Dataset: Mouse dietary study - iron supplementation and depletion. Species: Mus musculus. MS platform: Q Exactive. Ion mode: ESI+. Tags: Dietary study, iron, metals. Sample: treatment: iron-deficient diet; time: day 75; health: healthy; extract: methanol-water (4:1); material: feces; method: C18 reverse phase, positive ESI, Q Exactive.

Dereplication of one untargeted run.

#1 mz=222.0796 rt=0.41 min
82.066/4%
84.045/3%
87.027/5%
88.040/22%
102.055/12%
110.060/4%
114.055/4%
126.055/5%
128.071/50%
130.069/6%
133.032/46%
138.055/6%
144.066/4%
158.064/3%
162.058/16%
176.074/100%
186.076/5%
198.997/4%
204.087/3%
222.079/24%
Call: The ion is C8H16NO4S+. Likely class: Carboxylic acids and derivatives. Estimated probability 1.00.
Peak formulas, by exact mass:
  222.079 C8H16NO4S+ precursor
  186.076 C8H12NO4+
  176.074 C7H14NO2S+
  162.058 C6H12NO2S+
  138.055 C7H8NO2+
  133.032 C5H9O2S+
  130.069 C6H12NS+
  128.071 C6H10NO2+
  126.055 C6H8NO2+
  110.060 C6H8NO+
  102.055 C4H8NO2+
  88.040 C3H6NO2+
  87.027 C4H7S+

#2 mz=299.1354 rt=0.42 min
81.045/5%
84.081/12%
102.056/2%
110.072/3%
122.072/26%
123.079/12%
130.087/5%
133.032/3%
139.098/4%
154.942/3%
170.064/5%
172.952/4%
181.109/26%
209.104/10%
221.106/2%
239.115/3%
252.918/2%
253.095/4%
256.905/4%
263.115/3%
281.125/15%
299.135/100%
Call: Level 4: C12H18N4O5 | [M+H]+.
Peak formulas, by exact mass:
  299.135 C12H19N4O5+ precursor
  281.125 C12H17N4O4+
  263.115 C12H15N4O3+
  239.115 C10H15N4O3+
  209.104 C9H13N4O2+
  181.109 C8H13N4O+
  139.098 C6H11N4+
  130.087 C6H12NO2+
  123.079 C6H9N3+•
  122.072 C6H8N3+
  110.072 C5H8N3+
  102.056 C4H8NO2+
  84.081 C5H10N+
  81.045 C4H5N2+

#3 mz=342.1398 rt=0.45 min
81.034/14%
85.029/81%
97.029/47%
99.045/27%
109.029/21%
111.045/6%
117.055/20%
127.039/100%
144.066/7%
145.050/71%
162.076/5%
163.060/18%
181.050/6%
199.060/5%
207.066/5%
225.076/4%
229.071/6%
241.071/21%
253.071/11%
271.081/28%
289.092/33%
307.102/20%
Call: Ion C12H24NO10+, likely [M+NH4]+ of C12H20O10; structure open. Estimated probability 0.99.
Peak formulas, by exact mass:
  307.102 C12H19O9+
  289.092 C12H17O8+
  271.081 C12H15O7+
  253.071 C12H13O6+
  241.071 C11H13O6+
  229.071 C10H13O6+
  225.076 C11H13O5+
  207.066 C11H11O4+
  199.060 C9H11O5+
  181.050 C9H9O4+
  163.060 C6H11O5+
  162.076 C6H12NO4+
  145.050 C6H9O4+
  127.039 C6H7O3+
  117.055 C5H9O3+
  111.045 C6H7O2+
  109.029 C6H5O2+
  99.045 C5H7O2+
  97.029 C5H5O2+
  85.029 C4H5O2+
  81.034 C5H5O+
